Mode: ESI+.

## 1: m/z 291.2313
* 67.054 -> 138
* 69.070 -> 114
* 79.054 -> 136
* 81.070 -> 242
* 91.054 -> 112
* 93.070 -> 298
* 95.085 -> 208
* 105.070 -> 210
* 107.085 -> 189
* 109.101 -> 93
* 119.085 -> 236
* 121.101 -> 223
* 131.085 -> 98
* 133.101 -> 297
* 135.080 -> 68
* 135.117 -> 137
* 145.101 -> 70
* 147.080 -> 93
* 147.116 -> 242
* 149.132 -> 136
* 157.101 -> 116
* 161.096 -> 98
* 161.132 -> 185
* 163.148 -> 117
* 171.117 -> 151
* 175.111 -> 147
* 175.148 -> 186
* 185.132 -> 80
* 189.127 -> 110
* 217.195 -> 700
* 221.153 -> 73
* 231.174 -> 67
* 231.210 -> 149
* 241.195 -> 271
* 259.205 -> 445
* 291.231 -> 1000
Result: The ion is C19H31O2+. Estimated probability 1.00. RT = 367 s.
Peaks:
291.231: precursor
259.205: C18H27O+
241.195: C18H25+
231.210: C17H27+
231.174: C16H23O+
221.153: C14H21O2+
217.195: C16H25+
189.127: C13H17O+
175.148: C13H19+
175.111: C12H15O+
163.148: C12H19+
161.132: C12H17+
161.096: C11H13O+
157.101: C12H13+
149.132: C11H17+
147.116: C11H15+
147.080: C10H11O+
145.101: C11H13+
135.117: C10H15+
135.080: C9H11O+
131.085: C10H11+
119.085: C9H11+
109.101: C8H13+
107.085: C8H11+
105.070: C8H9+
95.085: C7H11+
93.070: C7H9+
91.054: C7H7+
81.070: C6H9+
79.054: C6H7+
69.070: C5H9+
67.054: C5H7+

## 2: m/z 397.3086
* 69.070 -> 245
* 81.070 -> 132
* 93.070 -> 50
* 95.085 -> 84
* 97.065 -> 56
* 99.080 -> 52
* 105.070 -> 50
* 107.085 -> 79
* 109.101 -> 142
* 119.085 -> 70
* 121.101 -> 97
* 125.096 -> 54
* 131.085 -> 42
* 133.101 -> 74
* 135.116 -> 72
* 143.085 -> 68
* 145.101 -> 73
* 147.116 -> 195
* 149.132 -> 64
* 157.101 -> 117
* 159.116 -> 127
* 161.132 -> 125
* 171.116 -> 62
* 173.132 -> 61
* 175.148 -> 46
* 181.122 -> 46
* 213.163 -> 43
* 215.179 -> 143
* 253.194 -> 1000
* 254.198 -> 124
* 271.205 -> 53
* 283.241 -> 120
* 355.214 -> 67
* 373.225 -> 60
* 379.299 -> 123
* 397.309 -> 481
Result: The ion is C27H41O2+. Estimated probability 1.00. RT = 368 s.
Peaks:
397.309: precursor
379.299: C27H39O+
283.241: C21H31+
271.205: C19H27O+
253.194: C19H25+
215.179: C16H23+
213.163: C16H21+
181.122: C11H17O2+
175.148: C13H19+
173.132: C13H17+
171.116: C13H15+
161.132: C12H17+
159.116: C12H15+
157.101: C12H13+
149.132: C11H17+
147.116: C11H15+
145.101: C11H13+
143.085: C11H11+
135.116: C10H15+
131.085: C10H11+
125.096: C8H13O+
119.085: C9H11+
109.101: C8H13+
107.085: C8H11+
105.070: C8H9+
99.080: C6H11O+
97.065: C6H9O+
95.085: C7H11+
93.070: C7H9+
81.070: C6H9+
69.070: C5H9+

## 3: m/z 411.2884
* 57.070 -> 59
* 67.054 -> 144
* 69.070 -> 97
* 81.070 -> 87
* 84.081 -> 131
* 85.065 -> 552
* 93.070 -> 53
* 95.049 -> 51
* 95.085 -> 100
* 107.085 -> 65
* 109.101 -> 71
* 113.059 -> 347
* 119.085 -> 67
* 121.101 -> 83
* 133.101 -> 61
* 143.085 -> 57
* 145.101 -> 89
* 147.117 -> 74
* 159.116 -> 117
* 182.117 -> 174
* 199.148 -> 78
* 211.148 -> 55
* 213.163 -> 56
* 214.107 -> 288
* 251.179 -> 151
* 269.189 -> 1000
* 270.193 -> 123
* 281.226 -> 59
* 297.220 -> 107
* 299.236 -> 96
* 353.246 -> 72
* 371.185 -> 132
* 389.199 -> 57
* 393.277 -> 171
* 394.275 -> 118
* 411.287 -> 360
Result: Formula only (level 4): ion C27H39O3+; adduct uncertain. RT = 368 s.
Peaks:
411.287: precursor
393.277: C27H37O2+
353.246: C24H33O2+
299.236: C21H31O+
297.220: C21H29O+
281.226: C21H29+
269.189: C19H25O+
251.179: C19H23+
213.163: C16H21+
211.148: C16H19+
199.148: C15H19+
159.116: C12H15+
147.117: C11H15+
145.101: C11H13+
143.085: C11H11+
119.085: C9H11+
113.059: C6H9O2+
109.101: C8H13+
107.085: C8H11+
95.085: C7H11+
95.049: C6H7O+
93.070: C7H9+
85.065: C5H9O+
81.070: C6H9+
69.070: C5H9+
67.054: C5H7+
57.070: C4H9+

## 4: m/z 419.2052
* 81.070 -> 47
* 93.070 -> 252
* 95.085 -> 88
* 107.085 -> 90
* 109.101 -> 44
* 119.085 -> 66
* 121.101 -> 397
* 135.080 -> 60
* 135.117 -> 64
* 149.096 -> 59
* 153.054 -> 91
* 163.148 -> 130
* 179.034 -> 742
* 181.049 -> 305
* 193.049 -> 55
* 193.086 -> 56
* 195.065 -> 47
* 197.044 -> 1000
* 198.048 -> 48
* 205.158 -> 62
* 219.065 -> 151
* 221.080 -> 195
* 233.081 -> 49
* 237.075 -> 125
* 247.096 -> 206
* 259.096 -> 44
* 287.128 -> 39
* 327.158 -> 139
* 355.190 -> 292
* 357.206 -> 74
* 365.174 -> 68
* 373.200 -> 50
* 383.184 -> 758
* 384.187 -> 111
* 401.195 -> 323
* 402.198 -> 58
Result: Likely formula C23H30O7 ([M+H]+, ion C23H31O7+). Estimated probability 0.80. RT = 369 s.
Peaks:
401.195: C23H29O6+
383.184: C23H27O5+
373.200: C22H29O5+
365.174: C23H25O4+
357.206: C22H29O4+
355.190: C22H27O4+
327.158: C20H23O4+
259.096: C15H15O4+
247.096: C14H15O4+
237.075: C12H13O5+
233.081: C13H13O4+
221.080: C12H13O4+
219.065: C12H11O4+
205.158: C14H21O+
197.044: C9H9O5+
195.065: C10H11O4+
193.086: C11H13O3+
193.049: C10H9O4+
181.049: C9H9O4+
179.034: C9H7O4+
163.148: C12H19+
153.054: C8H9O3+
149.096: C10H13O+
135.117: C10H15+
135.080: C9H11O+
119.085: C9H11+
109.101: C8H13+
107.085: C8H11+
95.085: C7H11+
93.070: C7H9+
81.070: C6H9+

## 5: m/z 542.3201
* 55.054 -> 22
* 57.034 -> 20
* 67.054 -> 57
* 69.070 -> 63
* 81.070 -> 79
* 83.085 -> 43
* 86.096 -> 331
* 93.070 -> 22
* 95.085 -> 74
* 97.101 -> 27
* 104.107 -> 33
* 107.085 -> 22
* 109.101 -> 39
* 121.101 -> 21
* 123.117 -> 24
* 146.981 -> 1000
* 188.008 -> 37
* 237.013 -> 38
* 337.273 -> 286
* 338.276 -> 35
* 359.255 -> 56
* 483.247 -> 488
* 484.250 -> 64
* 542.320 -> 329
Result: Likely formula C26H50NO7P ([M+Na]+, ion C26H50NNaO7P+). Class: Glycerophospholipids. Estimated probability 0.97. RT = 369 s.
Peaks:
542.320: precursor
483.247: C23H41NaO7P+
359.255: C21H36NaO3+
337.273: C21H37O3+
146.981: C2H5NaO4P+
95.085: C7H11+
86.096: C5H12N+
83.085: C6H11+
81.070: C6H9+
69.070: C5H9+
67.054: C5H7+

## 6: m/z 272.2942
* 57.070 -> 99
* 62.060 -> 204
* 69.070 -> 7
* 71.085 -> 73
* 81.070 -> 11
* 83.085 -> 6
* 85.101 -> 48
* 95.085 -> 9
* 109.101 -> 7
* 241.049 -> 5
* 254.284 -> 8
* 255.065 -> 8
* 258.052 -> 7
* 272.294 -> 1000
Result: Likely formula C17H37NO ([M+H]+, ion C17H38NO+). Estimated probability 0.98. RT = 370 s.
Ranked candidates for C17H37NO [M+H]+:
CCCCCCCCCCCCCC(C)NCCO (in silico): 12%
2-pentadecoxyethanamine, CCCCCCCCCCCCCCCOCCN: 10%
other: 78%
Peaks:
272.294: precursor
95.085: C7H11+
85.101: C6H13+
81.070: C6H9+
71.085: C5H11+
62.060: C2H8NO+
57.070: C4H9+

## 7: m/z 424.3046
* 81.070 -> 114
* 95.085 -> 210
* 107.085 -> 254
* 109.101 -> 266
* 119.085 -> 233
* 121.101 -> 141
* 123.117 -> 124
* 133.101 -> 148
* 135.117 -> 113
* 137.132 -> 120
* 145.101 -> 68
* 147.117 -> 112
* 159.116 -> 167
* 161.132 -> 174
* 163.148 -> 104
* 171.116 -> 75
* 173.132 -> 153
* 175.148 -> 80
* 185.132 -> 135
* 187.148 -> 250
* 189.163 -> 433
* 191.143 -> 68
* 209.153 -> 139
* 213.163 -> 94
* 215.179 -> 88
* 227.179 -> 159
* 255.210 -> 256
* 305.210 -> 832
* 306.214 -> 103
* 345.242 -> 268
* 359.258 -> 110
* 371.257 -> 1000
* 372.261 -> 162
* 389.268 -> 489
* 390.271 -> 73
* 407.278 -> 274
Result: Likely formula C24H38O5 ([M+NH4]+, ion C24H42NO5+). Estimated probability 0.98. RT = 370 s.
Ranked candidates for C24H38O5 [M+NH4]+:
CC1=C(CCC2(C)CCC(C(C)C(=O)O)OO2)C2(C)CCCC(C)(C)C2CC1=O: 5%
CC1=CC2CC3(C)OC(C4(C)CCC(C(C)C(=O)O)OO4)CC3C(C)(C)C2CC1: 4%
CC1=CC2CC(C)C3(C)CC(C4(C)CCC(C(C)C(=O)O)OO4)OC3(C)C2CC1: 4%
other: 87%
Peaks:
407.278: C24H39O5+
389.268: C24H37O4+
371.257: C24H35O3+
359.258: C23H35O3+
345.242: C22H33O3+
305.210: C19H29O3+
227.179: C17H23+
215.179: C16H23+
213.163: C16H21+
209.153: C13H21O2+
191.143: C13H19O+
189.163: C14H21+
187.148: C14H19+
185.132: C14H17+
175.148: C13H19+
173.132: C13H17+
171.116: C13H15+
163.148: C12H19+
161.132: C12H17+
159.116: C12H15+
147.117: C11H15+
145.101: C11H13+
137.132: C10H17+
135.117: C10H15+
119.085: C9H11+
109.101: C8H13+
107.085: C8H11+
95.085: C7H11+
81.070: C6H9+

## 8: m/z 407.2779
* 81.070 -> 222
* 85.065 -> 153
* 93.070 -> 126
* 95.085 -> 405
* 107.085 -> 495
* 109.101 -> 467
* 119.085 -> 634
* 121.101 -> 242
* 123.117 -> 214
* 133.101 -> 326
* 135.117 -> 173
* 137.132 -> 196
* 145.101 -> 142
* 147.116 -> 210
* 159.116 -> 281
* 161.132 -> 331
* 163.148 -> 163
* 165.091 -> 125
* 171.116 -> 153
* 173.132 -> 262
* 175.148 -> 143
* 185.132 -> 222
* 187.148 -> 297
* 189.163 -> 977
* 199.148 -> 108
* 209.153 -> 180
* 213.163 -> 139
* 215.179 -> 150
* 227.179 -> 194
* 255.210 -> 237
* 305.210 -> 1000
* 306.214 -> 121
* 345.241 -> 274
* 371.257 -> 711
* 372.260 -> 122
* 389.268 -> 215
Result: The ion is C24H39O5+. Estimated probability 1.00. May be an in-source fragment of scan 7. RT = 371 s.
Peaks:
389.268: C24H37O4+
371.257: C24H35O3+
345.241: C22H33O3+
305.210: C19H29O3+
255.210: C19H27+
227.179: C17H23+
215.179: C16H23+
213.163: C16H21+
209.153: C13H21O2+
199.148: C15H19+
189.163: C14H21+
187.148: C14H19+
185.132: C14H17+
175.148: C13H19+
173.132: C13H17+
171.116: C13H15+
165.091: C10H13O2+
163.148: C12H19+
161.132: C12H17+
159.116: C12H15+
147.116: C11H15+
145.101: C11H13+
137.132: C10H17+
135.117: C10H15+
119.085: C9H11+
109.101: C8H13+
107.085: C8H11+
95.085: C7H11+
93.070: C7H9+
85.065: C5H9O+
81.070: C6H9+

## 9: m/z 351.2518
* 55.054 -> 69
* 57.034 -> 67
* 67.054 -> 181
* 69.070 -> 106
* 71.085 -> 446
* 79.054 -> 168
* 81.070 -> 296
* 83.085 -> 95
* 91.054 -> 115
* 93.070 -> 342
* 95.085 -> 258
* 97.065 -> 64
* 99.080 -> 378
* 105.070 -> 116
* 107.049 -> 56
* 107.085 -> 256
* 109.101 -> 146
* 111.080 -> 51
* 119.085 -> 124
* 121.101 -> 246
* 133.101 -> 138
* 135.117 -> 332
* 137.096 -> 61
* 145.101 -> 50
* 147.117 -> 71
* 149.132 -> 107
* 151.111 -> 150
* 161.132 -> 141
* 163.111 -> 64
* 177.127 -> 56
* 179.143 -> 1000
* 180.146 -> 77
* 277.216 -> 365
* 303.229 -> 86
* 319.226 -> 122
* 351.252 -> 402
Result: The ion is C21H35O4+. Estimated probability 1.00. RT = 371 s.
Peaks:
351.252: precursor
319.226: C20H31O3+
277.216: C18H29O2+
179.143: C12H19O+
177.127: C12H17O+
163.111: C11H15O+
161.132: C12H17+
151.111: C10H15O+
149.132: C11H17+
147.117: C11H15+
145.101: C11H13+
137.096: C9H13O+
135.117: C10H15+
119.085: C9H11+
111.080: C7H11O+
109.101: C8H13+
107.085: C8H11+
107.049: C7H7O+
105.070: C8H9+
99.080: C6H11O+
97.065: C6H9O+
95.085: C7H11+
93.070: C7H9+
91.054: C7H7+
83.085: C6H11+
81.070: C6H9+
79.054: C6H7+
71.085: C5H11+
69.070: C5H9+
67.054: C5H7+
57.034: C3H5O+
55.054: C4H7+

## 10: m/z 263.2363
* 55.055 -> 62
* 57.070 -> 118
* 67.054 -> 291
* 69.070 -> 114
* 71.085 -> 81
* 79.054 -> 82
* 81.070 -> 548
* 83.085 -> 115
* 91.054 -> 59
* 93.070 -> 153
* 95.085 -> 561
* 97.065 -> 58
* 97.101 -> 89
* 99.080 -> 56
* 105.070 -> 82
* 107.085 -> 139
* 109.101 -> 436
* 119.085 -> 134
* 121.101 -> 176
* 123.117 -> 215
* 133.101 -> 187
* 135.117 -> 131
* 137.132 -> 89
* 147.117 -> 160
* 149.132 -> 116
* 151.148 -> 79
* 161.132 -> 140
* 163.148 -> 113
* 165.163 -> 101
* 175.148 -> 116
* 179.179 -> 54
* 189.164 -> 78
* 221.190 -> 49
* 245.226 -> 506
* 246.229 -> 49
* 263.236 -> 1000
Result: The ion is C18H31O+. Class: Fatty Acyls. Estimated probability 1.00. RT = 373 s.
Peaks:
263.236: precursor
245.226: C18H29+
221.190: C15H25O+
189.164: C14H21+
179.179: C13H23+
175.148: C13H19+
165.163: C12H21+
163.148: C12H19+
161.132: C12H17+
151.148: C11H19+
149.132: C11H17+
147.117: C11H15+
137.132: C10H17+
135.117: C10H15+
119.085: C9H11+
109.101: C8H13+
107.085: C8H11+
105.070: C8H9+
99.080: C6H11O+
97.101: C7H13+
97.065: C6H9O+
95.085: C7H11+
93.070: C7H9+
91.054: C7H7+
83.085: C6H11+
81.070: C6H9+
79.054: C6H7+
71.085: C5H11+
69.070: C5H9+
67.054: C5H7+
57.070: C4H9+
55.055: C4H7+

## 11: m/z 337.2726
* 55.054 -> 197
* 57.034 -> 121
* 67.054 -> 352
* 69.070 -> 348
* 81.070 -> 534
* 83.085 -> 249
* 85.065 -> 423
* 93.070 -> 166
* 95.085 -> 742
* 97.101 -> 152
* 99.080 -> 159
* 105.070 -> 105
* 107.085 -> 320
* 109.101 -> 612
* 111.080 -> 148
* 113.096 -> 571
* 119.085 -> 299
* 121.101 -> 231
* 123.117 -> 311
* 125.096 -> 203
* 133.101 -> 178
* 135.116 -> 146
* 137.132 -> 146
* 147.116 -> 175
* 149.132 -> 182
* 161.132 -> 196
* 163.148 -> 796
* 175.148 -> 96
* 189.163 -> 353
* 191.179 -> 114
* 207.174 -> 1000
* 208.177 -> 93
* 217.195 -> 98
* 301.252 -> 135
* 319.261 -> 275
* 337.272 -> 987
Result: The ion is C21H37O3+. Estimated probability 0.98. RT = 374 s.
Peaks:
337.272: precursor
301.252: C21H33O+
217.195: C16H25+
207.174: C14H23O+
191.179: C14H23+
189.163: C14H21+
175.148: C13H19+
163.148: C12H19+
161.132: C12H17+
149.132: C11H17+
147.116: C11H15+
137.132: C10H17+
135.116: C10H15+
125.096: C8H13O+
119.085: C9H11+
113.096: C7H13O+
111.080: C7H11O+
109.101: C8H13+
107.085: C8H11+
105.070: C8H9+
99.080: C6H11O+
97.101: C7H13+
95.085: C7H11+
93.070: C7H9+
85.065: C5H9O+
83.085: C6H11+
81.070: C6H9+
69.070: C5H9+
67.054: C5H7+
57.034: C3H5O+
55.054: C4H7+

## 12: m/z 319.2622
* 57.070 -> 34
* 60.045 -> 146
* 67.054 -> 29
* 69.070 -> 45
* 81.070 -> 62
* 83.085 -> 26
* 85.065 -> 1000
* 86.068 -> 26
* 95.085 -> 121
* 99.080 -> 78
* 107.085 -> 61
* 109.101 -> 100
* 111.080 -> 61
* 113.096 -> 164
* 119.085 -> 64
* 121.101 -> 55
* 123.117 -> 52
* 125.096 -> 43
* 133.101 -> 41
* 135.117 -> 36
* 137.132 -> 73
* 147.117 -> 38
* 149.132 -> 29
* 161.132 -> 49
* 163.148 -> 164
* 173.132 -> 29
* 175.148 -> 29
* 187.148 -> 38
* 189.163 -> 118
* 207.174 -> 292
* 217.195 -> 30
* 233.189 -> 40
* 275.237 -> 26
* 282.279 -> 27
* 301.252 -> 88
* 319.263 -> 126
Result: The ion is C21H35O2+. Estimated probability 0.98. Possibly an in-source product of scan 11. RT = 375 s.
Peaks:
319.263: precursor
301.252: C21H33O+
207.174: C14H23O+
189.163: C14H21+
163.148: C12H19+
161.132: C12H17+
137.132: C10H17+
125.096: C8H13O+
119.085: C9H11+
113.096: C7H13O+
111.080: C7H11O+
109.101: C8H13+
107.085: C8H11+
99.080: C6H11O+
95.085: C7H11+
85.065: C5H9O+
81.070: C6H9+
69.070: C5H9+

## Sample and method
Organism or sample type: Alternaria
Mass spectrometer: Q Exactive
Material: fungal culture extract
Method: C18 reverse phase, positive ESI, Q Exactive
Extract: ethyl acetate
Time: 3 weeks
Data set: Chemical and Genetic Fungal Diversity
Tags: LCMS, ALTERNARIA
